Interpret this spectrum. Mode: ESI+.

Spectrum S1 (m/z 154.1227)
>25% | 154.123 [C9H16NO+ precursor]
<25% | 93.070 [C7H9+ (loss of C2H7NO)]	95.086 [C7H11+ (loss of C2H5NO)]	96.081 [C6H10N+ (loss of C3H6O)]	97.065 [C6H9O+ (loss of C3H7N)]	107.085 [C8H11+ (loss of CH5NO)]	109.065 [C7H9O+ (loss of C2H7N)]	109.101 [C8H13+ (loss of CH3NO)]	109.959	111.080 [C7H11O+ (loss of C2H5N)]	112.084	119.086 [C9H11+ (loss of H2O + NH3)]	126.055	126.091 [C7H12NO+ (loss of C2H4)]	130.982	136.076	136.112 [C9H14N+ (loss of H2O)]	137.096 [C9H13O+ (loss of NH3)]
ID: Composition C9H16NO+; not identified further. (p = 0.99). Elutes at 0.5 min.

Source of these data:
Study organism: Homo sapiens
MS platform: Q Exactive
Setting: house
Extract: ethanol
Material: surface swab
Title: Homechem LCMS data
MassIVE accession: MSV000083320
